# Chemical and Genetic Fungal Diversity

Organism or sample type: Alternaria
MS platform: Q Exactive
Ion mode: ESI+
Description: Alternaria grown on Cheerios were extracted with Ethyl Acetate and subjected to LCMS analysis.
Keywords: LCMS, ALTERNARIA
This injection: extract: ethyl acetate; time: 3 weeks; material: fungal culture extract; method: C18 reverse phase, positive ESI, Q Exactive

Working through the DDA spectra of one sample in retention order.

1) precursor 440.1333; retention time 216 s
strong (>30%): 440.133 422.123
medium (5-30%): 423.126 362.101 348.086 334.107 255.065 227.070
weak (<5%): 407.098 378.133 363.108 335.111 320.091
Tentative composition C23H22NO8+. Estimated probability 0.65.
Peak assignments: m/z 440.133 C23H22NO8+ (precursor) | m/z 422.123 C23H20NO7+ (loss of H2O) | m/z 362.101 C21H16NO5+ (loss of C2H6O3) | m/z 348.086 C20H14NO5+ (loss of C3H8O3) | m/z 334.107 C20H16NO4+ | m/z 255.065 C15H11O4+ | m/z 227.070 C14H11O3+

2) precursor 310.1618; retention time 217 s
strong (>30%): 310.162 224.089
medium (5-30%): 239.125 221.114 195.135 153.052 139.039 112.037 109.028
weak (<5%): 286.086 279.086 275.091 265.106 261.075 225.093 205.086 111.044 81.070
Likely formula C14H25NO5 ([M+Na]+, ion C14H25NNaO5+). Estimated probability 0.96.
Peak assignments: m/z 310.162 C14H25NNaO5+ (precursor) | m/z 239.125 C11H20NaO4+ (loss of C3H5NO) | m/z 224.089 C9H15NNaO4+ (loss of C5H10O) | m/z 221.114 C11H18NaO3+ (loss of C3H7NO2) | m/z 205.086 C12H13O3+ | m/z 195.135 C10H20NaO2+ | m/z 153.052 C6H10NaO3+ | m/z 139.039 C7H7O3+ | m/z 112.037 C3H7NNaO2+ | m/z 111.044 C6H7O2+ | m/z 109.028 C6H5O2+

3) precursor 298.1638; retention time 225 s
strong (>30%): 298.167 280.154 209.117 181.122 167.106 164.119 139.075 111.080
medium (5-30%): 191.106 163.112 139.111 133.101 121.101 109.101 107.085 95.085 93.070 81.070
Tentative composition C15H24NO5+. Estimated probability 0.77.
Peak assignments: m/z 298.167 C15H24NO5+ (precursor) | m/z 280.154 C15H22NO4+ (loss of H2O) | m/z 209.117 C12H17O3+ (loss of C3H7NO2) | m/z 191.106 C12H15O2+ | m/z 181.122 C11H17O2+ | m/z 167.106 C10H15O2+ | m/z 164.119 C11H16O+• | m/z 163.112 C11H15O+ | m/z 139.111 C9H15O+ | m/z 139.075 C8H11O2+ | m/z 133.101 C10H13+ | m/z 121.101 C9H13+ | m/z 111.080 C7H11O+ | m/z 109.101 C8H13+ | m/z 107.085 C8H11+ | m/z 95.085 C7H11+ | m/z 93.070 C7H9+ | m/z 81.070 C6H9+

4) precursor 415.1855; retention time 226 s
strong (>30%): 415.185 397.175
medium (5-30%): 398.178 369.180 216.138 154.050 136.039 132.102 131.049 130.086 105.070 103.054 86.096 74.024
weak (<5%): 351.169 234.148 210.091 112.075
Likely formula C22H26N2O6 ([M+H]+, ion C22H27N2O6+). Estimated probability 0.99.
Peak assignments: m/z 415.185 C22H27N2O6+ (precursor) | m/z 397.175 C22H25N2O5+ (loss of H2O) | m/z 369.180 C21H25N2O4+ (loss of CH2O2) | m/z 351.169 C21H23N2O3+ (loss of CH2O2 + H2O) | m/z 234.148 C14H20NO2+ | m/z 216.138 C14H18NO+ | m/z 210.091 C14H12NO+ | m/z 154.050 C7H8NO3+ | m/z 136.039 C7H6NO2+ | m/z 132.102 C6H14NO2+ | m/z 131.049 C9H7O+ | m/z 130.086 C6H12NO2+ | m/z 112.075 C6H10NO+ | m/z 105.070 C8H9+ | m/z 103.054 C8H7+ | m/z 86.096 C5H12N+ | m/z 74.024 C2H4NO2+

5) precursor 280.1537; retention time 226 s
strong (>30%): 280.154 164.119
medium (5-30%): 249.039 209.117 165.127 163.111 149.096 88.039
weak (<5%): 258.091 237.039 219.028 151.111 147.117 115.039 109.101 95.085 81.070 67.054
Ion formula C15H22NO4+; adduct and structure open. Estimated probability 0.98.
Peak assignments: m/z 280.154 C15H22NO4+ (precursor) | m/z 209.117 C12H17O3+ (loss of C3H5NO) | m/z 165.127 C11H17O+ | m/z 164.119 C11H16O+• | m/z 163.111 C11H15O+ | m/z 149.096 C10H13O+ | m/z 109.101 C8H13+ | m/z 95.085 C7H11+ | m/z 88.039 C3H6NO2+ | m/z 81.070 C6H9+

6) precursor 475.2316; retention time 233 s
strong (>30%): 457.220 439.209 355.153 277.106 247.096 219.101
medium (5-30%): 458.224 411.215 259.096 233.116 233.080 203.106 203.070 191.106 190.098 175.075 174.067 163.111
Ion formula C26H35O8+; adduct and structure open. Estimated probability 0.98.
Peak assignments: m/z 457.220 C26H33O7+ (loss of H2O) | m/z 411.215 C25H31O5+ (loss of CH2O2 + H2O) | m/z 355.153 C21H23O5+ | m/z 277.106 C15H17O5+ | m/z 259.096 C15H15O4+ | m/z 247.096 C14H15O4+ | m/z 233.116 C14H17O3+ | m/z 233.080 C13H13O4+ | m/z 219.101 C13H15O3+ | m/z 203.106 C13H15O2+ | m/z 203.070 C12H11O3+ | m/z 191.106 C12H15O2+ | m/z 190.098 C12H14O2+• | m/z 175.075 C11H11O2+ | m/z 174.067 C11H10O2+• | m/z 163.111 C11H15O+

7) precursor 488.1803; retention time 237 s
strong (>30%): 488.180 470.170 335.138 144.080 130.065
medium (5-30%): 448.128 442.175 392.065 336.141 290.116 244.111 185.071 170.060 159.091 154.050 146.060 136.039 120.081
Likely formula C27H25N3O6 ([M+H]+, ion C27H26N3O6+). Estimated probability 0.98.
Peak assignments: m/z 488.180 C27H26N3O6+ (precursor) | m/z 470.170 C27H24N3O5+ (loss of H2O) | m/z 442.175 C26H24N3O4+ (loss of CH2O2) | m/z 335.138 C20H19N2O3+ | m/z 290.116 C19H16NO2+ | m/z 244.111 C18H14N+ | m/z 185.071 C11H9N2O+ | m/z 170.060 C11H8NO+ | m/z 159.091 C10H11N2+ | m/z 154.050 C7H8NO3+ | m/z 146.060 C9H8NO+ | m/z 144.080 C10H10N+ | m/z 136.039 C7H6NO2+ | m/z 130.065 C9H8N+ | m/z 120.081 C8H10N+

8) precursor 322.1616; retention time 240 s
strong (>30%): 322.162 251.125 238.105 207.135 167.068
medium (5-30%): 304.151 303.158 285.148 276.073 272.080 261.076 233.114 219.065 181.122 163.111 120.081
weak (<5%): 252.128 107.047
Likely formula C15H25NO5 ([M+Na]+, ion C15H25NNaO5+). Estimated probability 0.95.
Peak assignments: m/z 322.162 C15H25NNaO5+ (precursor) | m/z 304.151 C15H23NNaO4+ (loss of H2O) | m/z 251.125 C12H20NaO4+ (loss of C3H5NO) | m/z 238.105 C10H17NNaO4+ (loss of C5H8O) | m/z 233.114 C12H18NaO3+ (loss of C3H7NO2) | m/z 207.135 C11H20NaO2+ | m/z 181.122 C11H17O2+ | m/z 167.068 C7H12NaO3+ | m/z 163.111 C11H15O+ | m/z 120.081 C8H10N+ | m/z 107.047 C5H8NaO+

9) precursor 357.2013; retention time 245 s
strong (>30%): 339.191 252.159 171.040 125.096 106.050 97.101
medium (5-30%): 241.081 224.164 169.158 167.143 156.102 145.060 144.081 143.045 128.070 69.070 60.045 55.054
Likely formula C17H28N2O6 ([M+H]+, ion C17H29N2O6+). Estimated probability 0.87.
Peak assignments: m/z 339.191 C17H27N2O5+ (loss of H2O) | m/z 252.159 C14H22NO3+ | m/z 241.081 C10H13N2O5+ | m/z 224.164 C13H22NO2+ | m/z 171.040 C6H7N2O4+ | m/z 169.158 C11H21O+ | m/z 167.143 C11H19O+ | m/z 156.102 C8H14NO2+ | m/z 145.060 C5H9N2O3+ | m/z 144.081 C10H10N+ | m/z 143.045 C5H7N2O3+ | m/z 128.070 C6H10NO2+ | m/z 125.096 C8H13O+ | m/z 106.050 C3H8NO3+ | m/z 97.101 C7H13+ | m/z 69.070 C5H9+ | m/z 60.045 C2H6NO+ | m/z 55.054 C4H7+

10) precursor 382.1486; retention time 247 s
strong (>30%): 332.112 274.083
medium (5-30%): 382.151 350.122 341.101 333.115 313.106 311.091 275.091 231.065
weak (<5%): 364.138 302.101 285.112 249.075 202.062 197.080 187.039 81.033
Tentative composition C18H24NO8+. Estimated probability 0.83.
Peak assignments: m/z 382.151 C18H24NO8+ (precursor) | m/z 350.122 C17H20NO7+ (loss of CH4O) | m/z 332.112 C17H18NO6+ (loss of CH6O2) | m/z 311.091 C18H15O5+ (loss of H9NO3) | m/z 275.091 C15H15O5+ | m/z 274.083 C15H14O5+• | m/z 249.075 C13H13O5+ | m/z 231.065 C13H11O4+

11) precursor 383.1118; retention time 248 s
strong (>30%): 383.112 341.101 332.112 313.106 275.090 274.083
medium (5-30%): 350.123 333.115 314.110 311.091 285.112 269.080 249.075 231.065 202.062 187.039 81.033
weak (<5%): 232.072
Ion formula C21H19O7+; adduct and structure open. Estimated probability 0.94.
Peak assignments: m/z 383.112 C21H19O7+ (precursor) | m/z 341.101 C19H17O6+ (loss of C2H2O) | m/z 313.106 C18H17O5+ (loss of C3H2O2) | m/z 311.091 C18H15O5+ (loss of C3H4O2) | m/z 285.112 C17H17O4+ (loss of C4H2O3) | m/z 275.090 C15H15O5+ | m/z 274.083 C15H14O5+• | m/z 269.080 C16H13O4+ | m/z 249.075 C13H13O5+ | m/z 231.065 C13H11O4+ | m/z 202.062 C12H10O3+• | m/z 187.039 C11H7O3+ | m/z 81.033 C5H5O+

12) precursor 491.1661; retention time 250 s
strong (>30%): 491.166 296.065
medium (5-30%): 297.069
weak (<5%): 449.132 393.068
Ion formula C26H28NaO8+; adduct and structure open. This ion alone may not settle the call. Estimated probability 0.92.
Peak assignments: m/z 491.166 C26H28NaO8+ (precursor) | m/z 296.065 C15H13NaO5+•

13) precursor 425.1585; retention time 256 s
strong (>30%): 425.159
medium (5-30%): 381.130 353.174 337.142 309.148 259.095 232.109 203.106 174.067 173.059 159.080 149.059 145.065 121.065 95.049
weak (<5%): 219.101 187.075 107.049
Ion formula C24H25O7+; adduct and structure open. Estimated probability 0.94.
Peak assignments: m/z 425.159 C24H25O7+ (precursor) | m/z 353.174 C22H25O4+ (loss of C2O3) | m/z 337.142 C21H21O4+ (loss of C3H4O3) | m/z 309.148 C20H21O3+ | m/z 259.095 C15H15O4+ | m/z 232.109 C14H16O3+• | m/z 219.101 C13H15O3+ | m/z 203.106 C13H15O2+ | m/z 187.075 C12H11O2+ | m/z 174.067 C11H10O2+• | m/z 173.059 C11H9O2+ | m/z 159.080 C11H11O+ | m/z 149.059 C9H9O2+ | m/z 145.065 C10H9O+ | m/z 121.065 C8H9O+ | m/z 107.049 C7H7O+ | m/z 95.049 C6H7O+

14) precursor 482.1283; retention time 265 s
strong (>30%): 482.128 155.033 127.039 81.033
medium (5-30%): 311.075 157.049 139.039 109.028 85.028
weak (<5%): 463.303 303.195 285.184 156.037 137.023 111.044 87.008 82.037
Tentative composition C21H24NO12+. Estimated probability 0.53.
Chance of each structure for C21H20O12 [M+NH4]+: O=C(OC1CC(O)(C(=O)O)CC(OC(=O)c2ccc(O)c(O)c2)C1O)c1ccc(O)c(O)c1, p=0.10 | O=C(OC1CC(O)(C(=O)O)CC(O)C1OC(=O)c1ccc(O)c(O)c1)c1ccc(O)c(O)c1, p=0.06 | none of these, p=0.84
Peak assignments: m/z 482.128 C21H24NO12+ (precursor) | m/z 311.075 C14H15O8+ | m/z 157.049 C7H9O4+ | m/z 155.033 C7H7O4+ | m/z 139.039 C7H7O3+ | m/z 127.039 C6H7O3+ | m/z 109.028 C6H5O2+ | m/z 85.028 C4H5O2+ | m/z 81.033 C5H5O+

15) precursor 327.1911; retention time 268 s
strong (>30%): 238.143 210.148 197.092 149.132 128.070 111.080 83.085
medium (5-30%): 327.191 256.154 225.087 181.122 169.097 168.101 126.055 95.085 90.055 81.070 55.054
C16H27N2O5+ fits the precursor and fragments; [M+H]+ of C16H26N2O5. Structure not assigned.
Peak assignments: m/z 327.191 C16H27N2O5+ (precursor) | m/z 256.154 C13H22NO4+ (loss of C3H5NO) | m/z 238.143 C13H20NO3+ (loss of C3H7NO2) | m/z 225.087 C10H13N2O4+ | m/z 210.148 C12H20NO2+ | m/z 197.092 C9H13N2O3+ | m/z 181.122 C11H17O2+ | m/z 169.097 C8H13N2O2+ | m/z 168.101 C9H14NO2+ | m/z 149.132 C11H17+ | m/z 128.070 C6H10NO2+ | m/z 126.055 C6H8NO2+ | m/z 111.080 C7H11O+ | m/z 95.085 C7H11+ | m/z 90.055 C3H8NO2+ | m/z 83.085 C6H11+ | m/z 81.070 C6H9+ | m/z 55.054 C4H7+

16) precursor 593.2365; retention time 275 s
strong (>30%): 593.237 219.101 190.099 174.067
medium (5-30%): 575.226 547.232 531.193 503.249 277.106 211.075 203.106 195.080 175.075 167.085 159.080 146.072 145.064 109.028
Ion C33H37O10+; neutral C33H36O10, RDBE 16; structure open.
Peak assignments: m/z 593.237 C33H37O10+ (precursor) | m/z 575.226 C33H35O9+ (loss of H2O) | m/z 547.232 C32H35O8+ (loss of CH2O2) | m/z 277.106 C15H17O5+ | m/z 219.101 C13H15O3+ | m/z 211.075 C14H11O2+ | m/z 203.106 C13H15O2+ | m/z 195.080 C14H11O+ | m/z 190.099 C12H14O2+• | m/z 175.075 C11H11O2+ | m/z 174.067 C11H10O2+• | m/z 167.085 C13H11+ | m/z 159.080 C11H11O+ | m/z 146.072 C10H10O+• | m/z 145.064 C10H9O+ | m/z 109.028 C6H5O2+

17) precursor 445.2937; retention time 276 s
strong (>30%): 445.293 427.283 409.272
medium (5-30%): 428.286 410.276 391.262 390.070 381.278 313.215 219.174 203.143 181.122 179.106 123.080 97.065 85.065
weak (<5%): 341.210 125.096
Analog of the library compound (CC(CCCC(C)C1CCC2C3C(O)CC4=CC(=O)CCC4(C)C3CCC12C)C(=O)O); mass difference +13.9793, +O -H2. So [M+H]+ of C27H40O5. The formula is firmer than the structure.
Peak assignments: m/z 445.293 C27H41O5+ (precursor) | m/z 427.283 C27H39O4+ (loss of H2O) | m/z 409.272 C27H37O3+ (loss of 2 H2O) | m/z 391.262 C27H35O2+ (loss of 3 H2O) | m/z 381.278 C26H37O2+ (loss of CH2O2 + H2O) | m/z 123.080 C8H11O+ | m/z 97.065 C6H9O+

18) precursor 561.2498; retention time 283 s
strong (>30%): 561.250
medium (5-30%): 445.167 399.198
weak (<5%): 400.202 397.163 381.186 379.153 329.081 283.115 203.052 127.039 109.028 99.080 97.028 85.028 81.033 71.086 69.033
Likely formula C24H42O13 ([M+Na]+, ion C24H42NaO13+). Estimated probability 0.99.
Chance of each structure for C24H42O13 [M+Na]+: CCC(C)CC(=O)OC1C(CO)OC(OC2(CO)OC(CO)C(O)C2O)C(OC(=O)CC(C)CC)C1O, p=0.09 | CCCCCC(=O)OC(C(=O)CCCCC)C1(OC2OC(CO)C(O)C(O)C2O)OC(CO)C(O)C1O, p=0.04 | none of these, p=0.87
Peak assignments: m/z 561.250 C24H42NaO13+ (precursor) | m/z 445.167 C18H30NaO11+ | m/z 399.198 C18H32NaO8+ | m/z 381.186 C18H30NaO7+ | m/z 283.115 C12H20NaO6+ | m/z 203.052 C6H12NaO6+ | m/z 127.039 C6H7O3+ | m/z 99.080 C6H11O+ | m/z 85.028 C4H5O2+ | m/z 71.086 C5H11+

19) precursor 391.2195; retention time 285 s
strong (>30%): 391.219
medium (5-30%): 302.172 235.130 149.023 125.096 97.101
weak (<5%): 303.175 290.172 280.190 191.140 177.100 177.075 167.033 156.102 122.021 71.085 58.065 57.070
Likely formula C19H32N2O5 ([M+Na]+, ion C19H32N2NaO5+). Estimated probability 0.99.
Peak assignments: m/z 391.219 C19H32N2NaO5+ (precursor) | m/z 302.172 C16H25NNaO3+ (loss of C3H7NO2) | m/z 290.172 C15H25NNaO3+ | m/z 280.190 C16H26NO3+ | m/z 235.130 C12H20NaO3+ | m/z 191.140 C11H20NaO+ | m/z 177.100 C8H14N2NaO+ | m/z 177.075 C7H13O5+ | m/z 167.033 C8H7O4+ | m/z 156.102 C8H14NO2+ | m/z 149.023 C8H5O3+ | m/z 125.096 C8H13O+ | m/z 122.021 C4H5NNaO2+ | m/z 97.101 C7H13+ | m/z 71.085 C5H11+ | m/z 58.065 C3H8N+ | m/z 57.070 C4H9+

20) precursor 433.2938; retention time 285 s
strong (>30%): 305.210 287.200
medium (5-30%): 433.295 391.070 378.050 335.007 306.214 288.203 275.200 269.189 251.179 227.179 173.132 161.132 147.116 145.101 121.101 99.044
Ion formula C26H41O5+; adduct and structure open. Estimated probability 0.99.
Peak assignments: m/z 433.295 C26H41O5+ (precursor) | m/z 305.210 C19H29O3+ | m/z 287.200 C19H27O2+ | m/z 275.200 C18H27O2+ | m/z 269.189 C19H25O+ | m/z 227.179 C17H23+ | m/z 173.132 C13H17+ | m/z 161.132 C12H17+ | m/z 147.116 C11H15+ | m/z 145.101 C11H13+ | m/z 121.101 C9H13+ | m/z 99.044 C5H7O2+
